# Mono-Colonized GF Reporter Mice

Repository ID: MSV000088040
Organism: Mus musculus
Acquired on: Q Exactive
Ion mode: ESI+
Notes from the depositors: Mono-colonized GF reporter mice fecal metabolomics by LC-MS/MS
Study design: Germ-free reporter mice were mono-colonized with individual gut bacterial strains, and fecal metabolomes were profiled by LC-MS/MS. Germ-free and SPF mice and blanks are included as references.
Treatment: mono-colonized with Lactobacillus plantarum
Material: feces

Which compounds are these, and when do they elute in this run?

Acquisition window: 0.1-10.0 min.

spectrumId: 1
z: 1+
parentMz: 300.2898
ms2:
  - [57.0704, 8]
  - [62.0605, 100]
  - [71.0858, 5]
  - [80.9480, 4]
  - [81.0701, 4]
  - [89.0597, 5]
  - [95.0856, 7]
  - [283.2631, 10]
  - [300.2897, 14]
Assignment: NAE 16:0, C18H37NO2, [M+H]+; N-acylethanolamine by its class-specific fragments. Retention time: 6.1 min.
Fragment ions: m/z 300.2897 C18H38NO2+ (precursor); m/z 283.2631 C18H35O2+ (loss of NH3); m/z 95.0856 C7H11+; m/z 81.0701 C6H9+; m/z 71.0858 C5H11+; m/z 62.0605 C2H8NO+; m/z 57.0704 C4H9+

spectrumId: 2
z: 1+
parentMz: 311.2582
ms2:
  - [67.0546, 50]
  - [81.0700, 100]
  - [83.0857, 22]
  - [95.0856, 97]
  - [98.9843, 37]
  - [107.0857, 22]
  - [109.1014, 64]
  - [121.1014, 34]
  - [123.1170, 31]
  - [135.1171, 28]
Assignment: Composition C19H35O3+; not identified further. Likely class: Fatty Acyls. (p = 1.00). Retention time: 5.3 min.
Fragment ions: m/z 135.1171 C10H15+; m/z 123.1170 C9H15+; m/z 109.1014 C8H13+; m/z 107.0857 C8H11+; m/z 95.0856 C7H11+; m/z 83.0857 C6H11+; m/z 81.0700 C6H9+; m/z 67.0546 C5H7+

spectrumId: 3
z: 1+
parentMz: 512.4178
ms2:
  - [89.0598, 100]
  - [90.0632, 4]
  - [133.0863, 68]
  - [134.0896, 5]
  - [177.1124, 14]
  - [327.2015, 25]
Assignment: C26H58NO8+; most likely C26H54O8 as [M+NH4]+. No structure assigned. (p = 0.94). Retention time: 5.9 min.
Candidates for C26H54O8 [M+NH4]+, with the chance of each: Dodecylheptaglycol, CCCCCCCCCCCCOCCOCCOCCOCCOCCOCCOCCO 30%; CCCCCCCCCCC(C)OCCOCCOCCOCCOCCOCCOCCO (in silico) 5%; something else 65%
Fragment ions: m/z 327.2015 C14H31O8+; m/z 177.1124 C8H17O4+; m/z 133.0863 C6H13O3+; m/z 89.0598 C4H9O2+

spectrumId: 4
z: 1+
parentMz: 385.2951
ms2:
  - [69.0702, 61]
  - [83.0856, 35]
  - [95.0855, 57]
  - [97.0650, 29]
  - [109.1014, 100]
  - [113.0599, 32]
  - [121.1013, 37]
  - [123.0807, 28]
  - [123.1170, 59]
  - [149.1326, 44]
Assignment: C22H41O5+; most likely C22H40O5 as [M+H]+. No structure assigned. (p = 0.85). Retention time: 5.4 min.
Fragment ions: m/z 149.1326 C11H17+; m/z 123.1170 C9H15+; m/z 113.0599 C6H9O2+; m/z 109.1014 C8H13+; m/z 97.0650 C6H9O+; m/z 95.0855 C7H11+; m/z 83.0856 C6H11+; m/z 69.0702 C5H9+

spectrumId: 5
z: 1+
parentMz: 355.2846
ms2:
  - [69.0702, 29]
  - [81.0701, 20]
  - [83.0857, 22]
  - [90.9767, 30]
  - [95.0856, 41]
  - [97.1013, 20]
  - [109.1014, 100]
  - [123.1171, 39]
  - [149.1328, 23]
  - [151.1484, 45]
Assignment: C21H39O4+; most likely C21H38O4 as [M+H]+. No structure assigned. (p = 0.81). Retention time: 5.5 min.
Fragment ions: m/z 151.1484 C11H19+; m/z 149.1328 C11H17+; m/z 123.1171 C9H15+; m/z 109.1014 C8H13+; m/z 97.1013 C7H13+; m/z 95.0856 C7H11+; m/z 83.0857 C6H11+; m/z 81.0701 C6H9+; m/z 69.0702 C5H9+

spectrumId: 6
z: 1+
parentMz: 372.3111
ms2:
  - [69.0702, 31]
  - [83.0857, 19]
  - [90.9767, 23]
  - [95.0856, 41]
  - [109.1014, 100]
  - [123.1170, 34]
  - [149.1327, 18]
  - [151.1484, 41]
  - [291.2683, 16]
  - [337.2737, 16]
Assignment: C21H42NO4+; most likely C21H38O4 as [M+NH4]+. No structure assigned. (p = 0.99). Retention time: 5.5 min.
Fragment ions: m/z 337.2737 C21H37O3+ (loss of H2O + NH3); m/z 291.2683 C20H35O+ (loss of CH7NO3); m/z 151.1484 C11H19+; m/z 149.1327 C11H17+; m/z 123.1170 C9H15+; m/z 109.1014 C8H13+; m/z 95.0856 C7H11+; m/z 83.0857 C6H11+; m/z 69.0702 C5H9+

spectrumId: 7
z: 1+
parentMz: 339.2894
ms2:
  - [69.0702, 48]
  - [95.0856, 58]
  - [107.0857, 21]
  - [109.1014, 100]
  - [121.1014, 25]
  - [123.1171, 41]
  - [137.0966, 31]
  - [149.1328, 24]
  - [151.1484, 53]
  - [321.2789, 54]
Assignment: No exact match. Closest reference: FA 18:1 ([M+H]+ 283.2632), shifted by +56.0262 (+C3H4O). Ion C21H39O3+, neutral C21H38O3. The scaffold is a hypothesis. Retention time: 6.0 min.
Fragment ions: m/z 321.2789 C21H37O2+ (loss of H2O); m/z 151.1484 C11H19+; m/z 149.1328 C11H17+; m/z 137.0966 C9H13O+; m/z 123.1171 C9H15+; m/z 109.1014 C8H13+; m/z 107.0857 C8H11+; m/z 95.0856 C7H11+; m/z 69.0702 C5H9+

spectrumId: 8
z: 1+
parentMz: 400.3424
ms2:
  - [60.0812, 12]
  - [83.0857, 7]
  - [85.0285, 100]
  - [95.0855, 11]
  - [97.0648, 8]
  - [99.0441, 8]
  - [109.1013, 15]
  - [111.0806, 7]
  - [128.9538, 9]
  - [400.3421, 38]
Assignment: Fragments are those of a acylcarnitine. Mass fits CAR 16:0, C23H45NO4, as [M+H]+. Retention time: 5.3 min.
Fragment ions: m/z 400.3421 C23H46NO4+ (precursor); m/z 111.0806 C7H11O+; m/z 109.1013 C8H13+; m/z 99.0441 C5H7O2+; m/z 97.0648 C6H9O+; m/z 95.0855 C7H11+; m/z 85.0285 C4H5O2+; m/z 83.0857 C6H11+; m/z 60.0812 C3H10N+

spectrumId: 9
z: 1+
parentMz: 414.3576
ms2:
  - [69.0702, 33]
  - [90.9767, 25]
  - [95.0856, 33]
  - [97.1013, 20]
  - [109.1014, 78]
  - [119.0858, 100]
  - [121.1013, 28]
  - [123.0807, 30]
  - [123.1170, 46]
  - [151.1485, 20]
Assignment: Composition C24H48NO4+; not identified further. (p = 0.93). Retention time: 5.8 min.
Fragment ions: m/z 151.1485 C11H19+; m/z 123.1170 C9H15+; m/z 119.0858 C9H11+; m/z 109.1014 C8H13+; m/z 97.1013 C7H13+; m/z 95.0856 C7H11+; m/z 69.0702 C5H9+

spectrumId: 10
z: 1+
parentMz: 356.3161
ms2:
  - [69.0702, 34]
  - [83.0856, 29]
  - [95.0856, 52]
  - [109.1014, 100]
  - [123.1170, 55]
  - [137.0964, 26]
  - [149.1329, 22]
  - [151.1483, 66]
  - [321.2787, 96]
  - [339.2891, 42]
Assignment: C21H42NO3+; most likely C21H38O3 as [M+NH4]+. No structure assigned. (p = 0.96). Retention time: 6.1 min.
Fragment ions: m/z 339.2891 C21H39O3+ (loss of NH3); m/z 321.2787 C21H37O2+ (loss of H2O + NH3); m/z 151.1483 C11H19+; m/z 149.1329 C11H17+; m/z 137.0964 C9H13O+; m/z 123.1170 C9H15+; m/z 109.1014 C8H13+; m/z 95.0856 C7H11+; m/z 83.0856 C6H11+; m/z 69.0702 C5H9+

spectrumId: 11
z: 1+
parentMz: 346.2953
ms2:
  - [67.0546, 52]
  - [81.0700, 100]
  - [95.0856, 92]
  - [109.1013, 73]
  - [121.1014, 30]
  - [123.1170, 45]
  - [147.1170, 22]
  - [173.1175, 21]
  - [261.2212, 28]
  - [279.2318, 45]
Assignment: C19H40NO4+; most likely C19H36O4 as [M+NH4]+. No structure assigned. (p = 0.94). Retention time: 5.3 min.
Fragment ions: m/z 279.2318 C18H31O2+ (loss of CH9NO2); m/z 261.2212 C18H29O+ (loss of CH11NO3); m/z 173.1175 C9H17O3+; m/z 147.1170 C11H15+; m/z 123.1170 C9H15+; m/z 109.1013 C8H13+; m/z 95.0856 C7H11+; m/z 81.0700 C6H9+; m/z 67.0546 C5H7+

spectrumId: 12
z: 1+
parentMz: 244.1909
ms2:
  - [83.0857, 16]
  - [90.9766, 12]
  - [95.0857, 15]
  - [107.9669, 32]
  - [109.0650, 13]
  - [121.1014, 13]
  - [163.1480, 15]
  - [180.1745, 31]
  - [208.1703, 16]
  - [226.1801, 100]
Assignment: C13H26NO3+; most likely C13H25NO3 as [M+H]+. No structure assigned. Likely class: Fatty Acyls. (p = 0.93). Retention time: 5.7 min.
Candidates for C13H25NO3 [M+H]+, with the chance of each: 13-amino-13-oxotridecanoic acid, NC(=O)CCCCCCCCCCCC(=O)O (in silico) 13%; N-Undecanoylglycine, CCCCCCCCCCC(=O)NCC(=O)O 5%; something else 82%
Fragment ions: m/z 226.1801 C13H24NO2+ (loss of H2O); m/z 208.1703 C13H22NO+ (loss of 2 H2O); m/z 180.1745 C12H22N+ (loss of CH2O2 + H2O); m/z 163.1480 C12H19+ (loss of CH7NO3); m/z 109.0650 C7H9O+; m/z 95.0857 C7H11+; m/z 83.0857 C6H11+

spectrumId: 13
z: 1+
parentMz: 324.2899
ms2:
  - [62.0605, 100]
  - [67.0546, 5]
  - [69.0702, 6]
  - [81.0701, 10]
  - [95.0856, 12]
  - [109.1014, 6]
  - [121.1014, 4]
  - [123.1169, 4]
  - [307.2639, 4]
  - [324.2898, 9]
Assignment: [M+H]+ of NAE 18:2, C20H37NO2. (p = 0.98). Retention time: 5.9 min.
Fragment ions: m/z 324.2898 C20H38NO2+ (precursor); m/z 307.2639 C20H35O2+ (loss of NH3); m/z 123.1169 C9H15+; m/z 109.1014 C8H13+; m/z 95.0856 C7H11+; m/z 81.0701 C6H9+; m/z 69.0702 C5H9+; m/z 67.0546 C5H7+; m/z 62.0605 C2H8NO+

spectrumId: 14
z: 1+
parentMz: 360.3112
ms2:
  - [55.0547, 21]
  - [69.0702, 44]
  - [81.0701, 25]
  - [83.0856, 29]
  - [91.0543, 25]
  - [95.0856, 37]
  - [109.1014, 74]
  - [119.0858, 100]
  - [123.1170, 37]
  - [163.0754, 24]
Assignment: C20H42NO4+; most likely C20H38O4 as [M+NH4]+. No structure assigned. (p = 0.94). Retention time: 5.8 min.
Fragment ions: m/z 123.1170 C9H15+; m/z 119.0858 C9H11+; m/z 109.1014 C8H13+; m/z 95.0856 C7H11+; m/z 91.0543 C7H7+; m/z 83.0856 C6H11+; m/z 81.0701 C6H9+; m/z 69.0702 C5H9+; m/z 55.0547 C4H7+

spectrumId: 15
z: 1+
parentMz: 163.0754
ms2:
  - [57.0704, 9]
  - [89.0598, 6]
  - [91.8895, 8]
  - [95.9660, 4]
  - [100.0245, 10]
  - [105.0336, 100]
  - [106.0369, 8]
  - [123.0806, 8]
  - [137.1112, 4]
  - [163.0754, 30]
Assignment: Composition C10H11O2+; not identified further. (p = 1.00). Retention time: 5.6 min.
Candidates for C10H10O2 [M+H]+, with the chance of each: Benzoylacetone, CC(=O)CC(=O)c1ccccc1 23%; Allyl benzoate, C=CCOC(=O)c1ccccc1 10%; something else 67%
Fragment ions: m/z 163.0754 C10H11O2+ (precursor); m/z 105.0336 C7H5O+ (loss of C3H6O)

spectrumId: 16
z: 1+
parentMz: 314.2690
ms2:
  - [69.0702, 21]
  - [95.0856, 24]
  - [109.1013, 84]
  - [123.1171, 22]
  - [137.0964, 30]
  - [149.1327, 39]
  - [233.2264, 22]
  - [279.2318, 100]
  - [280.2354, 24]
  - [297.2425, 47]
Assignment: Composition C18H36NO3+; not identified further. (p = 1.00). Retention time: 5.3 min.
Fragment ions: m/z 297.2425 C18H33O3+ (loss of NH3); m/z 279.2318 C18H31O2+ (loss of H2O + NH3); m/z 233.2264 C17H29+ (loss of CH7NO3); m/z 149.1327 C11H17+; m/z 137.0964 C9H13O+; m/z 123.1171 C9H15+; m/z 109.1013 C8H13+; m/z 95.0856 C7H11+; m/z 69.0702 C5H9+

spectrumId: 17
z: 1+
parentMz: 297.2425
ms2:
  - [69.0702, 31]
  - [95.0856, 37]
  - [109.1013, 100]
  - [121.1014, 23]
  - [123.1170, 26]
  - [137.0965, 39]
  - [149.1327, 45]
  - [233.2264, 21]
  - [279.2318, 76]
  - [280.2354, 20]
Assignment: Composition C18H33O3+; not identified further. (p = 1.00). Retention time: 5.4 min.
Fragment ions: m/z 279.2318 C18H31O2+ (loss of H2O); m/z 233.2264 C17H29+ (loss of CH2O2 + H2O); m/z 149.1327 C11H17+; m/z 137.0965 C9H13O+; m/z 123.1170 C9H15+; m/z 109.1013 C8H13+; m/z 95.0856 C7H11+; m/z 69.0702 C5H9+

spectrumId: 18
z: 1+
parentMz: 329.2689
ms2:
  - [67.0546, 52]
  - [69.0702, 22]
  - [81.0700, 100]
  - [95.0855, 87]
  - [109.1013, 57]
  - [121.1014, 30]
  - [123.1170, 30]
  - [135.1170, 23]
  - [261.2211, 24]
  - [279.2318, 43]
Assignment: C19H37O4+; most likely C19H36O4 as [M+H]+. No structure assigned. (p = 0.86). Retention time: 5.3 min.
Fragment ions: m/z 279.2318 C18H31O2+ (loss of CH6O2); m/z 261.2211 C18H29O+ (loss of CH8O3); m/z 135.1170 C10H15+; m/z 123.1170 C9H15+; m/z 109.1013 C8H13+; m/z 95.0855 C7H11+; m/z 81.0700 C6H9+; m/z 69.0702 C5H9+; m/z 67.0546 C5H7+

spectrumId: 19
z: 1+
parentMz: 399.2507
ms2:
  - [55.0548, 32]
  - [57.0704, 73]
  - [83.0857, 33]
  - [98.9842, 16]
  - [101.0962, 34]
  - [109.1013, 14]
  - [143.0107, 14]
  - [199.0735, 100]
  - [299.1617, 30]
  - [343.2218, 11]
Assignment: Tri(butoxyethyl)phosphate, CCCCOCCOP(=O)(OCCOCCCC)OCCOCCCC; C18H39O7P, [M+H]+. No standard was run. Likely class: Organic phosphoric acids and derivatives. (p = 0.93). Retention time: 5.6 min.
Candidates for C18H39O7P [M+H]+, with the chance of each: Tri(butoxyethyl)phosphate, CCCCOCCOP(=O)(OCCOCCCC)OCCOCCCC 93%; something else 7%
Fragment ions: m/z 299.1617 C12H28O6P+; m/z 199.0735 C6H16O5P+; m/z 143.0107 C2H8O5P+; m/z 109.1013 C8H13+; m/z 101.0962 C6H13O+; m/z 98.9842 H4O4P+; m/z 83.0857 C6H11+; m/z 57.0704 C4H9+; m/z 55.0548 C4H7+

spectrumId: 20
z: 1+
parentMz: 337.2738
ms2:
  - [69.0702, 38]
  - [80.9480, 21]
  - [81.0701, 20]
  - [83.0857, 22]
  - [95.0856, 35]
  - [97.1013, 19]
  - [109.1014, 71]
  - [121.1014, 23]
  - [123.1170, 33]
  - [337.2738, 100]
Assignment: Composition C21H37O3+; not identified further. (p = 0.99). Retention time: 5.8 min.
Fragment ions: m/z 337.2738 C21H37O3+ (precursor); m/z 123.1170 C9H15+; m/z 109.1014 C8H13+; m/z 97.1013 C7H13+; m/z 95.0856 C7H11+; m/z 83.0857 C6H11+; m/z 81.0701 C6H9+; m/z 69.0702 C5H9+

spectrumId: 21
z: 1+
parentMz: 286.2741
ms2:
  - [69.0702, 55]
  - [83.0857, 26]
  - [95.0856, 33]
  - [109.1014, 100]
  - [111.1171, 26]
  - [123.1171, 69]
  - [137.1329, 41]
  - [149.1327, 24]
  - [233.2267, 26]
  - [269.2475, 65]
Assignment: C17H36NO2+; most likely C17H32O2 as [M+NH4]+. No structure assigned. (p = 0.96). Retention time: 5.7 min.
Fragment ions: m/z 269.2475 C17H33O2+ (loss of NH3); m/z 233.2267 C17H29+ (loss of 2 H2O + NH3); m/z 149.1327 C11H17+; m/z 137.1329 C10H17+; m/z 123.1171 C9H15+; m/z 111.1171 C8H15+; m/z 109.1014 C8H13+; m/z 95.0856 C7H11+; m/z 83.0857 C6H11+; m/z 69.0702 C5H9+

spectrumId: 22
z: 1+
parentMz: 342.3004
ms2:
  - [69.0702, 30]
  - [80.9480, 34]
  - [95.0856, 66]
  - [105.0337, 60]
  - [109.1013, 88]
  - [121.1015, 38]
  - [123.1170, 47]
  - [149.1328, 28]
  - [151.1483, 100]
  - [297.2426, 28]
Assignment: C20H40NO3+; most likely C20H36O3 as [M+NH4]+. No structure assigned. (p = 0.93). Retention time: 5.3 min.
Fragment ions: m/z 297.2426 C18H33O3+ (loss of C2H7N); m/z 151.1483 C11H19+; m/z 149.1328 C11H17+; m/z 123.1170 C9H15+; m/z 109.1013 C8H13+; m/z 105.0337 C7H5O+; m/z 95.0856 C7H11+; m/z 69.0702 C5H9+

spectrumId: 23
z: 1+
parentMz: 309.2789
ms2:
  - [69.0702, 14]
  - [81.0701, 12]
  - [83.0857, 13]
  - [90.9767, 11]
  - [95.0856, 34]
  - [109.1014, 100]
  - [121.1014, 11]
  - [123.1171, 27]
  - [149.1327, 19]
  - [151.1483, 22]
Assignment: Composition C20H37O2+; not identified further. (p = 1.00). Retention time: 5.6 min.
Fragment ions: m/z 151.1483 C11H19+; m/z 149.1327 C11H17+; m/z 123.1171 C9H15+; m/z 109.1014 C8H13+; m/z 95.0856 C7H11+; m/z 83.0857 C6H11+; m/z 81.0701 C6H9+; m/z 69.0702 C5H9+

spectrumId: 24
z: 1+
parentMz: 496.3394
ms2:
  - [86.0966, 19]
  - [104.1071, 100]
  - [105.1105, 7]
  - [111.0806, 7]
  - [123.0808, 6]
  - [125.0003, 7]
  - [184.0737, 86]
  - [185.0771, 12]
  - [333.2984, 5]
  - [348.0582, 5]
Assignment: Lipid: LPC 16:0 (C24H50NO7P, [M+H]+). Retention time: 5.4 min.
Fragment ions: m/z 184.0737 C5H15NO4P+; m/z 125.0003 C2H6O4P+; m/z 111.0806 C7H11O+; m/z 104.1071 C5H14NO+; m/z 86.0966 C5H12N+

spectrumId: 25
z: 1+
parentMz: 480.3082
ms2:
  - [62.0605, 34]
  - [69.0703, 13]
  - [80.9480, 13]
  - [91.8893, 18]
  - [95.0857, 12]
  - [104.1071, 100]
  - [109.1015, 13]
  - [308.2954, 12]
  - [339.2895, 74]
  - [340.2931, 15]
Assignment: Composition C23H47NO7P+; not identified further. Likely class: Glycerophospholipids. (p = 0.99). Retention time: 5.4 min.
Fragment ions: m/z 339.2895 C21H39O3+; m/z 308.2954 C20H38NO+; m/z 109.1015 C8H13+; m/z 104.1071 C5H14NO+; m/z 95.0857 C7H11+; m/z 69.0703 C5H9+; m/z 62.0605 C2H8NO+

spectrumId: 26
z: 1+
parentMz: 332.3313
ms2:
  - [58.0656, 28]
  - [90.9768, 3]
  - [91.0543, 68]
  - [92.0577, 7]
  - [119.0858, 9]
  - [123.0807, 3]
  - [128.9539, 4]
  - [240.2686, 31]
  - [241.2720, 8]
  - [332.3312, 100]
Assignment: [M]+ of C23H42N: Benzyl-dimethyl-tetradecylammonium, CCCCCCCCCCCCCC[N+](C)(C)Cc1ccccc1, or an isomer much like it. Likely class: Benzene and substituted derivatives. (p = 0.93). Retention time: 5.4 min.
Candidates for C23H42N [M]+, with the chance of each: Benzyl-dimethyl-tetradecylammonium, CCCCCCCCCCCCCC[N+](C)(C)Cc1ccccc1 93%; something else 7%
Fragment ions: m/z 332.3312 C23H42N+ (precursor); m/z 240.2686 C16H34N+ (loss of C7H8); m/z 119.0858 C9H11+; m/z 91.0543 C7H7+; m/z 58.0656 C3H8N+

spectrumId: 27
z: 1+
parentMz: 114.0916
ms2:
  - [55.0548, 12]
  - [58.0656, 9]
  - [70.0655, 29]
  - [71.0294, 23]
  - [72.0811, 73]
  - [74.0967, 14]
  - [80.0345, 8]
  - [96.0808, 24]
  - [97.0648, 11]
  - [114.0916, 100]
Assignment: Composition C6H12NO+; not identified further. (p = 1.00). Retention time: 5.7 min.
Fragment ions: m/z 114.0916 C6H12NO+ (precursor); m/z 97.0648 C6H9O+ (loss of NH3); m/z 96.0808 C6H10N+ (loss of H2O); m/z 72.0811 C4H10N+ (loss of C2H2O); m/z 70.0655 C4H8N+ (loss of C2H4O); m/z 58.0656 C3H8N+ (loss of C3H4O); m/z 55.0548 C4H7+ (loss of C2H5NO)

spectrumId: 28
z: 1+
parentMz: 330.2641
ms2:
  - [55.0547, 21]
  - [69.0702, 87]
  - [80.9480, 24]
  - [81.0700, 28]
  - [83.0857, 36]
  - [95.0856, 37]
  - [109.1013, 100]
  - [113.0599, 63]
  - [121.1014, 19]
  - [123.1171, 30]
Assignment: C18H36NO4+; most likely C18H32O4 as [M+NH4]+. No structure assigned. (p = 0.95). Retention time: 5.7 min.
Fragment ions: m/z 123.1171 C9H15+; m/z 113.0599 C6H9O2+; m/z 109.1013 C8H13+; m/z 95.0856 C7H11+; m/z 83.0857 C6H11+; m/z 81.0700 C6H9+; m/z 69.0702 C5H9+; m/z 55.0547 C4H7+

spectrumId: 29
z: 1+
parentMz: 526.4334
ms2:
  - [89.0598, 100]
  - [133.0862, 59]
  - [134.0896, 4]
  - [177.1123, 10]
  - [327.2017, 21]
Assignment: C27H60NO8+; most likely C27H56O8 as [M+NH4]+. No structure assigned. (p = 0.98). Retention time: 6.2 min.
Candidates for C27H56O8 [M+NH4]+, with the chance of each: CCCCCCCCCCCCCOCCOCCOCCOCCOCCOCCOCCO 19%; CCCCCCCCCCCC(C)OCCOCCOCCOCCOCCOCCOCCO (in silico) 10%; something else 71%
Fragment ions: m/z 327.2017 C14H31O8+

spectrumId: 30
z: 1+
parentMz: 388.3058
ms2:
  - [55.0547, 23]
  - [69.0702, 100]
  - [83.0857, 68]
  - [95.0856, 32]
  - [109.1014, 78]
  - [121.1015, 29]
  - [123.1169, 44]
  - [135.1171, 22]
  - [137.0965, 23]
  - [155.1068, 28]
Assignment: C21H42NO5+; most likely C21H38O5 as [M+NH4]+. No structure assigned. (p = 0.95). Retention time: 5.4 min.
Fragment ions: m/z 155.1068 C9H15O2+; m/z 137.0965 C9H13O+; m/z 135.1171 C10H15+; m/z 123.1169 C9H15+; m/z 109.1014 C8H13+; m/z 95.0856 C7H11+; m/z 83.0857 C6H11+; m/z 69.0702 C5H9+; m/z 55.0547 C4H7+

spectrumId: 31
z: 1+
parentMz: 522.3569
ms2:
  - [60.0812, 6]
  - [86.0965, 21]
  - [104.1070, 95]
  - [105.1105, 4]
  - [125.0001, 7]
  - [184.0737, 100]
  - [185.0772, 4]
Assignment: lysophosphatidylcholine; LPC 18:1; C26H52NO7P; [M+H]+. Retention time: 5.4 min.
Fragment ions: m/z 184.0737 C5H15NO4P+; m/z 125.0001 C2H6O4P+; m/z 104.1070 C5H14NO+; m/z 86.0965 C5H12N+; m/z 60.0812 C3H10N+

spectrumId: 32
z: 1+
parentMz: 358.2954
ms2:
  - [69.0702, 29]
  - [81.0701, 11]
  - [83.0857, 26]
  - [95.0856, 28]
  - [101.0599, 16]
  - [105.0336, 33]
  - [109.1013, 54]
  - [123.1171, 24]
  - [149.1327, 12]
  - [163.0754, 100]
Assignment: Composition C20H40NO4+; not identified further. (p = 0.96). Retention time: 5.6 min.
Fragment ions: m/z 163.0754 C10H11O2+; m/z 149.1327 C11H17+; m/z 123.1171 C9H15+; m/z 109.1013 C8H13+; m/z 105.0336 C7H5O+; m/z 101.0599 C5H9O2+; m/z 95.0856 C7H11+; m/z 83.0857 C6H11+; m/z 81.0701 C6H9+; m/z 69.0702 C5H9+

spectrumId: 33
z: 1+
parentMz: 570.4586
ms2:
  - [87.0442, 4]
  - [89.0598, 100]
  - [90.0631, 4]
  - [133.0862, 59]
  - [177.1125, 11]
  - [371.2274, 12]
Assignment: C29H64NO9+; most likely C29H60O9 as [M+NH4]+. No structure assigned. (p = 0.96). Retention time: 6.2 min.
Candidates for C29H60O9 [M+NH4]+, with the chance of each: CCCCCCCCCCCC(C)OCCOCCOCCOCCOCCOCCOCCOCCO 26%; CCCCCCCCCCCCCOCCOCCOCCOCCOCCOCCOCCOCCO 14%; CCCCCCCCCCC(CC)OCCOCCOCCOCCOCCOCCOCCOCCO (in silico) 4%; CCCCCCC(CCCCCC)OCCOCCOCCOCCOCCOCCOCCOCCO (in silico) 3%; something else 53%
Fragment ions: m/z 371.2274 C16H35O9+; m/z 177.1125 C8H17O4+; m/z 133.0862 C6H13O3+; m/z 89.0598 C4H9O2+; m/z 87.0442 C4H7O2+

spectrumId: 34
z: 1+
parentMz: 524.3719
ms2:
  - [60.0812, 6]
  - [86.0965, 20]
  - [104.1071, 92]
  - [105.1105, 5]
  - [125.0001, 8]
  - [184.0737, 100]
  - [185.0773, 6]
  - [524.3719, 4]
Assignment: [M+H]+ of LPC 18:0, C26H54NO7P (rule-based lipid annotation). Retention time: 5.8 min.
Fragment ions: m/z 524.3719 C26H55NO7P+ (precursor); m/z 184.0737 C5H15NO4P+; m/z 125.0001 C2H6O4P+; m/z 104.1071 C5H14NO+; m/z 86.0965 C5H12N+; m/z 60.0812 C3H10N+

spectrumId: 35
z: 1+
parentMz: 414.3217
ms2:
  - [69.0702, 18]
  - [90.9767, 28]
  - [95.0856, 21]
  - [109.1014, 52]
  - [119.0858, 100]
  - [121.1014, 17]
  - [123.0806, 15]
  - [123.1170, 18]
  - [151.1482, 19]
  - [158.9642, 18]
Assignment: C23H44NO5+; most likely C23H40O5 as [M+NH4]+. No structure assigned. (p = 0.96). Retention time: 6.0 min.
Fragment ions: m/z 151.1482 C11H19+; m/z 123.1170 C9H15+; m/z 119.0858 C9H11+; m/z 109.1014 C8H13+; m/z 95.0856 C7H11+; m/z 69.0702 C5H9+

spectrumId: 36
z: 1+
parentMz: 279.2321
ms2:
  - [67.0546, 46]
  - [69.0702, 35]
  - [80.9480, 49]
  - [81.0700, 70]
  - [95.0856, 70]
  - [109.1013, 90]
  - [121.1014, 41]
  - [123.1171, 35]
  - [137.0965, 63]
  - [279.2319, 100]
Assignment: Composition C18H31O2+; not identified further. (p = 1.00). Retention time: 5.3 min.
Fragment ions: m/z 279.2319 C18H31O2+ (precursor); m/z 137.0965 C9H13O+; m/z 123.1171 C9H15+; m/z 109.1013 C8H13+; m/z 95.0856 C7H11+; m/z 81.0700 C6H9+; m/z 69.0702 C5H9+; m/z 67.0546 C5H7+
